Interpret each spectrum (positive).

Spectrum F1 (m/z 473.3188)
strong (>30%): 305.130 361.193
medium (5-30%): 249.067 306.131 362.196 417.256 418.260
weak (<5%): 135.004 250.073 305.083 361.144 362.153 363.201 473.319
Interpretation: C29H46O3P+; most likely C29H45O3P as [M+H]+. No structure assigned. Class: Benzene and substituted derivatives. Confidence 0.94. Observed at 9.3 min.
Fragment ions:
- 473.319 C29H46O3P+ (precursor)
- 417.256 C25H38O3P+ (loss of C4H8)
- 361.193 C21H30O3P+
- 305.130 C17H22O3P+
Chance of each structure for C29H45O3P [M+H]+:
- CC(C)(C)c1ccc(OP(C)(=O)Oc2ccc(C(C)(C)C)cc2C(C)(C)C)c(C(C)(C)C)c1 25%
- bis(2,4-ditert-butylphenyl) methyl phosphite, COP(Oc1ccc(C(C)(C)C)cc1C(C)(C)C)Oc1ccc(C(C)(C)C)cc1C(C)(C)C 14%
- Cc1cc(C(C)(C)C)c(OP(O)Oc2ccc(C(C)(C)C)cc2C(C)(C)C)c(C(C)(C)C)c1 11%
- something else 50%

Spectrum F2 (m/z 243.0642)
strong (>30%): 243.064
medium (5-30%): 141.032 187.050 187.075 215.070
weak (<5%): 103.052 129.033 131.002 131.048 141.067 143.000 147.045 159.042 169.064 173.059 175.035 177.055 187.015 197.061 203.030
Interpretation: C14H11O4+; most likely C14H10O4 as [M+H]+. No structure assigned. Confidence 0.90. Observed at 4.1 min.
Fragment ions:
- 243.064 C14H11O4+ (precursor)
- 215.070 C13H11O3+ (loss of CO)
- 187.075 C12H11O2+ (loss of C2O2)
- 177.055 C10H9O3+ (loss of C4H2O)
- 173.059 C11H9O2+ (loss of C3H2O2)
- 169.064 C12H9O+ (loss of C2H2O3)
- 159.042 C10H7O2+ (loss of C4H4O2)
- 147.045 C9H7O2+ (loss of C5H4O2)
- 131.048 C9H7O+
- 129.033 C9H5O+
- 103.052 C8H7+

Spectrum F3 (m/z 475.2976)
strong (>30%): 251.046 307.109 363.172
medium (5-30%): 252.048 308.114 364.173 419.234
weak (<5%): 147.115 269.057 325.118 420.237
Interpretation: C28H44O4P+; most likely C28H43O4P as [M+H]+. No structure assigned. Class: Organic phosphoric acids and derivatives. Confidence 0.90. Observed at 8.0 min.
Fragment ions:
- 419.234 C24H36O4P+ (loss of C4H8)
- 363.172 C20H28O4P+
- 307.109 C16H20O4P+
- 147.115 C11H15+
Chance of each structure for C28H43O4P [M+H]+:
- bis(2,4-ditert-butylphenyl) hydrogen phosphate, CC(C)(C)c1ccc(OP(=O)(O)Oc2ccc(C(C)(C)C)cc2C(C)(C)C)c(C(C)(C)C)c1 30%
- bis(2,6-ditert-butylphenyl) hydrogen phosphate, CC(C)(C)c1cccc(C(C)(C)C)c1OP(=O)(O)Oc1c(C(C)(C)C)cccc1C(C)(C)C 7%
- CC(C)(C)CC(C)(C)c1ccc(OP(=O)(O)Oc2ccc(C(C)(C)CC(C)(C)C)cc2)cc1 4%
- bis(3,5-ditert-butylphenyl) hydrogen phosphate, CC(C)(C)c1cc(OP(=O)(O)Oc2cc(C(C)(C)C)cc(C(C)(C)C)c2)cc(C(C)(C)C)c1 3%
- something else 56%

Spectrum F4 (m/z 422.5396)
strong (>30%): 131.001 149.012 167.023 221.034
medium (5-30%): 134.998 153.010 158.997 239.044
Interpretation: Unknown. Observed at 5.6 min.

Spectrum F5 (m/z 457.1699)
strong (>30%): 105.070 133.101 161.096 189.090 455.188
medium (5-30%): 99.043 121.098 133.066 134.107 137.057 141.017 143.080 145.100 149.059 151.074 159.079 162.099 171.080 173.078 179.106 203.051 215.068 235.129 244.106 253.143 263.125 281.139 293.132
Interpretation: The ion is C21H29O11+. Confidence 0.96. Observed at 3.7 min.
Fragment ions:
- 281.139 C15H21O5+
- 263.125 C15H19O4+
- 253.143 C14H21O4+
- 215.068 C13H11O3+
- 189.090 C12H13O2+
- 179.106 C11H15O2+
- 171.080 C12H11O+
- 161.096 C11H13O+
- 159.079 C11H11O+
- 151.074 C9H11O2+
- 149.059 C9H9O2+
- 145.100 C11H13+
- 141.017 C6H5O4+
- 133.101 C10H13+
- 105.070 C8H9+
- 99.043 C5H7O2+

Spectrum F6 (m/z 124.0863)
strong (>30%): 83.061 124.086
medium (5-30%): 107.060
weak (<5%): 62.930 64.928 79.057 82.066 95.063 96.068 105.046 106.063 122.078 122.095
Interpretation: The ion is C6H10N3+. Class: Diazines. Confidence 1.00. Observed at 12.1 min.
Fragment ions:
- 124.086 C6H10N3+ (precursor)
- 107.060 C6H7N2+ (loss of NH3)
- 83.061 C4H7N2+ (loss of C2H3N)

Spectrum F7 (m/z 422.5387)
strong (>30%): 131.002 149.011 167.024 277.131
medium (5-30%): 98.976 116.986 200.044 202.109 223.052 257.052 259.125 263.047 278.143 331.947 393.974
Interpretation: No annotation. Observed at 4.5 min.

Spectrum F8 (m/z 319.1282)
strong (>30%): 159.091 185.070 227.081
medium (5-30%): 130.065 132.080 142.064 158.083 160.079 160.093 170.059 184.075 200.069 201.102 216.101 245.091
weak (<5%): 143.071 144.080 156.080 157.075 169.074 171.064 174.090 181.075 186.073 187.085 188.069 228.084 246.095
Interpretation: C16H19N2O5+; most likely C16H18N2O5 as [M+H]+. No structure assigned. Class: Carboxylic acids and derivatives. Confidence 0.99. Observed at 4.2 min.
Fragment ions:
- 245.091 C13H13N2O3+ (loss of C3H6O2)
- 227.081 C13H11N2O2+ (loss of C3H8O3)
- 216.101 C13H14NO2+
- 201.102 C12H13N2O+
- 200.069 C12H10NO2+
- 188.069 C11H10NO2+
- 187.085 C11H11N2O+
- 185.070 C11H9N2O+
- 184.075 C12H10NO+
- 170.059 C11H8NO+
- 159.091 C10H11N2+
- 157.075 C10H9N2+
- 143.071 C7H11O3+
- 142.064 C10H8N+
- 132.080 C9H10N+
- 130.065 C9H8N+
Chance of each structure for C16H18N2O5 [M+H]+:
- CCOC(=O)C(Cc1c[nH]c2ccccc12)NC(=O)CC(=O)O (in silico) 19%
- something else 81%

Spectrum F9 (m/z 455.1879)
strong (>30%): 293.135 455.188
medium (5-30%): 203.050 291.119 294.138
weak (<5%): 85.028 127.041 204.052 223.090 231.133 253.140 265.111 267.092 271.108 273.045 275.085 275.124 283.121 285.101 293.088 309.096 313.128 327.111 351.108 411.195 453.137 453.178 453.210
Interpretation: C20H32NaO10+; most likely C20H32O10 as [M+Na]+. No structure assigned. Confidence 0.97. Observed at 3.7 min.
Fragment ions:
- 455.188 C20H32NaO10+ (precursor)
- 411.195 C19H32NaO8+ (loss of CO2)
- 293.135 C14H22NaO5+
- 293.088 C11H17O9+
- 291.119 C14H20NaO5+
- 275.124 C14H20NaO4+
- 231.133 C13H20NaO2+
- 203.050 C6H12NaO6+

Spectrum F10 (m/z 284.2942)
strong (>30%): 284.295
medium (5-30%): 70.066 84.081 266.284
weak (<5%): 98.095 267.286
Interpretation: C18H38NO+; most likely C18H37NO as [M+H]+. No structure assigned. Confidence 0.99. Observed at 9.4 min.
Fragment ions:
- 284.295 C18H38NO+ (precursor)
- 266.284 C18H36N+ (loss of H2O)
- 98.095 C6H12N+
- 84.081 C5H10N+
- 70.066 C4H8N+

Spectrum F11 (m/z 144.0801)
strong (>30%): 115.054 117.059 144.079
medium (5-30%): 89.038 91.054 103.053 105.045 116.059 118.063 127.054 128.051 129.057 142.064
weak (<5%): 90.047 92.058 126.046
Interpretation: The ion is C10H10N+. Class: Indoles and derivatives. Confidence 1.00. Observed at 4.9 min.
Fragment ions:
- 144.079 C10H10N+ (precursor)
- 127.054 C10H7+ (loss of NH3)
- 115.054 C9H7+ (loss of CH3N)
- 103.053 C8H7+ (loss of C2H3N)
- 91.054 C7H7+ (loss of C3H3N)
- 89.038 C7H5+ (loss of C3H5N)

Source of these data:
Organism or sample type: Malus domestica
Instrument: maXis
Sample metadata: method: maXis Impact HD, C18, positive; strain: Fuji; extract: ethanol-water (9:1); material: apple cider
Keywords: apple cider
